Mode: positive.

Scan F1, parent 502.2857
strong (>30%): 117.055 [C5H9O3+]
medium (5-30%): 87.044 [C4H7O2+] 89.060 [C4H9O2+] 103.039 [C4H7O3+] 131.070 [C6H11O3+] 133.086 [C6H13O3+] 161.081 [C7H13O4+]
weak (<5%): 145.086 [C7H13O3+] 449.188
ID: Ion C21H44NO12+, likely [M+NH4]+ of C21H40O12; structure open. (p = 0.93). RT 5.5 min.
Candidates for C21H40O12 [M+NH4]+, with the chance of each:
  COC(=O)CCOCCOCCOCCOCCOCCOCCOCCOCC(=O)OC (12%)
  CCOC(=O)COCCOCCOCCOCCOCCOCCOCCOCC(=O)OC (in silico) (11%)
  COC(=O)CCOCCOCCOCCOCCOCCOCCOCCOCCC(=O)O (6%)
  CCOC(=O)CCOCCOCCOCCOCCOCCOCCOCCOCC(=O)O (4%)
  not listed (67%)

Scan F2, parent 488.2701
strong (>30%): 117.055 [C5H9O3+]
medium (5-30%): 89.060 [C4H9O2+] 133.086 [C6H13O3+] 161.081 [C7H13O4+]
weak (<5%): 389.161 435.165 453.180 488.275 [precursor]
ID: Ion C20H42NO12+, likely [M+NH4]+ of C20H38O12; structure open. (p = 0.92). RT 5.4 min.
Candidates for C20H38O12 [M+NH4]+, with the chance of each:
  O=C(O)CCOCCOCCOCCOCCOCCOCCOCCOCCC(=O)O (30%)
  COC(=O)COCCOCCOCCOCCOCCOCCOCCOCC(=O)OC (30%)
  not listed (40%)

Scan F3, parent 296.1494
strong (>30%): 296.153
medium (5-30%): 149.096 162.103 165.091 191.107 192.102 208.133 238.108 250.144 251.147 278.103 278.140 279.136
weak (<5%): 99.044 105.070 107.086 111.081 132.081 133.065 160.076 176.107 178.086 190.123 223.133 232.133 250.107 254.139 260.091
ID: Not annotated. RT 3.1 min.

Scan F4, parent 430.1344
strong (>30%): 86.097 285.112 [C17H17O4+] 303.087 [C16H15O6+] 303.123 [C17H19O5+] 313.107 321.097 [C16H17O7+] 331.081 [C17H15O7+ (loss of CH9NO4)] 331.118 349.092 [C17H17O8+ (loss of CH7NO3)] 349.129 359.113 367.101 377.086 [C18H17O9+ (loss of 2 H2O + NH3)] 377.124 395.097 [C18H19O10+ (loss of H2O + NH3)] 395.135 413.108 [C18H21O11+ (loss of NH3)] 413.157
medium (5-30%): 111.044 [C6H7O2+] 171.114 215.106 [C14H15O2+] 229.086 [C14H13O3+] 241.087 [C15H13O3+] 241.122 [C16H17O2+] 243.102 [C15H15O3+] 257.081 [C15H13O4+] 259.097 [C15H15O4+] 285.076 [C16H13O5+]
ID: Composition C18H24NO11+; not identified further. (p = 0.98). RT 2.5 min.

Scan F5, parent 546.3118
strong (>30%): 103.039 [C4H7O3+] 113.060 [C6H9O2+] 127.075 [C7H11O2+]
medium (5-30%): 87.044 [C4H7O2+] 89.060 [C4H9O2+] 117.055 [C5H9O3+] 133.086 [C6H13O3+]
weak (<5%): 83.049 101.060 103.075 131.070 147.065
ID: Ion C23H48NO13+, likely [M+NH4]+ of C23H44O13; structure open. (p = 0.98). RT 5.3 min.

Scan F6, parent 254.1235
strong (>30%): 117.055 [C5H9O3+]
medium (5-30%): 103.039 [C4H7O3+] 113.060 [C6H9O2+] 140.107 154.123 179.091 [C7H15O5+ (loss of C2H5NO2)] 219.123 236.165
weak (<5%): 87.044 89.060 121.065 210.185 236.091 237.097
ID: Ion C9H20NO7+, likely [M+NH4]+ of C9H16O7; structure open. (p = 0.94). RT 2.9 min.

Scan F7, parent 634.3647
strong (>30%): 89.060 [C4H9O2+] 101.060 [C5H9O2+] 103.039 [C4H7O3+] 113.060 [C6H9O2+] 145.086 [C7H13O3+]
medium (5-30%): 87.044 [C4H7O2+] 103.075 [C5H11O2+] 117.055 [C5H9O3+] 127.076 [C7H11O2+] 131.070 [C6H11O3+] 133.086 [C6H13O3+] 147.065 [C6H11O4+] 157.086 [C8H13O3+] 177.112 [C8H17O4+] 634.369 [precursor]
weak (<5%): 99.044 [C5H7O2+] 109.065 117.091 125.060 147.102 163.096 [C7H15O4+] 175.096 [C8H15O4+] 191.091 207.123 235.117 [C10H19O6+] 245.139
ID: Ion C27H56NO15+, likely [M+NH4]+ of C27H52O15; structure open. (p = 0.97). RT 5.8 min.
Candidates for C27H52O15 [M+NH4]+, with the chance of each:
  CCOC(=O)CCOCCOCCOCCOCCOCCOCCOCCOCCOCCOCCOCC(=O)O (15%)
  COC(=O)CCOCCOCCOCCOCCOCCOCCOCCOCCOCCOCCOCC(=O)OC (6%)
  not listed (79%)

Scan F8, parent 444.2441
strong (>30%): 113.060 [C6H9O2+]
medium (5-30%): 87.044 [C4H7O2+] 89.060 [C4H9O2+] 103.039 [C4H7O3+] 131.070 [C6H11O3+] 133.086 [C6H13O3+] 139.039 [C7H7O3+] 171.065 [C8H11O4+] 345.134 363.145 391.140 409.151
weak (<5%): 103.075 129.055 331.118 351.202 373.129 381.155 381.213
ID: Ion C18H38NO11+, likely [M+NH4]+ of C18H34O11; structure open. (p = 0.94). RT 4.2 min.

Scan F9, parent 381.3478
strong (>30%): 93.070 [C7H9+] 95.086 [C7H11+] 381.348 [precursor]
medium (5-30%): 81.070 [C6H9+] 84.081 [C5H10N+] 91.054 [C7H7+] 95.049 [C6H7O+] 105.070 [C8H9+] 107.086 [C8H11+] 119.086 [C9H11+] 125.096 [C8H13O+] 133.101 [C10H13+] 138.128 [C9H16N+] 140.143 [C9H18N+] 157.170 [C9H21N2+] 161.133 [C12H17+] 232.206 278.248 [C18H32NO+] 303.128 317.295 [C21H37N2+ (loss of C2H8O2)] 345.171 349.138 363.145 364.145 364.180 364.321 [C23H42NO2+ (loss of NH3)]
weak (<5%): 257.117 299.128
ID: Tentative composition C23H45N2O2+. (p = 0.86). RT 5.6 min.

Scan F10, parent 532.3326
strong (>30%): 89.060 [C4H9O2+] 103.039 [C4H7O3+] 127.075 [C7H11O2+] 131.070 [C6H11O3+]
medium (5-30%): 87.044 [C4H7O2+] 99.044 [C5H7O2+] 99.080 [C6H11O+] 117.055 [C5H9O3+] 133.086 [C6H13O3+] 147.065 [C6H11O4+] 175.097 [C8H15O4+] 177.112 [C8H17O4+]
weak (<5%): 81.070 83.049 [C5H7O+] 95.049 101.060 103.075 [C5H11O2+] 497.297
ID: Ion C23H50NO12+, likely [M+NH4]+ of C23H46O12; structure open. (p = 0.96). RT 5.2 min.

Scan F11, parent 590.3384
strong (>30%): 101.060 [C5H9O2+] 103.039 [C4H7O3+] 113.060 [C6H9O2+]
medium (5-30%): 87.044 [C4H7O2+] 89.060 [C4H9O2+] 103.075 [C5H11O2+] 131.070 [C6H11O3+] 133.086 [C6H13O3+] 145.086 [C7H13O3+] 147.065 [C6H11O4+] 177.113 [C8H17O4+]
weak (<5%): 117.055 [C5H9O3+] 157.086 175.097 235.117 590.346
ID: Ion C25H52NO14+, likely [M+NH4]+ of C25H48O14; structure open. (p = 0.97). RT 5.7 min.

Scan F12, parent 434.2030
strong (>30%): 137.060 [C8H9O2+] 155.070 [C8H11O3+] 213.076 [C10H13O5+] 231.086 [C10H15O6+]
medium (5-30%): 81.070 [C6H9+] 95.049 [C6H7O+] 109.065 [C7H9O+] 111.044 [C6H7O2+] 121.065 [C8H9O+] 127.075 [C7H11O2+] 149.060 [C9H9O2+] 153.055 [C8H9O3+] 167.071 [C9H11O3+] 177.055 [C10H9O3+] 195.065 [C10H11O4+] 245.101 307.118 [C16H19O6+] 331.118 [C18H19O6+] 335.112 [C17H19O7+ (loss of C2H13NO3)] 339.107 [C16H19O8+ (loss of C3H13NO2)] 349.128 [C18H21O7+ (loss of CH11NO3)] 353.123 [C17H21O8+ (loss of C2H11NO2)] 363.145 [C19H23O7+ (loss of H9NO3)] 367.140 381.117 381.155 [C19H25O8+ (loss of 2 H2O + NH3)] 385.150 [C18H25O9+ (loss of CH7NO)] 399.121
ID: Ion C19H32NO10+, likely [M+NH4]+ of C19H28O10; structure open. (p = 0.90). RT 4.1 min.

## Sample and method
Source given for the study: Ocean Environmental Samples
Acquired on: Q Exactive
Method: Q Exactive
Study: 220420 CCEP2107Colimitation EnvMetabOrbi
Tags: Ocean
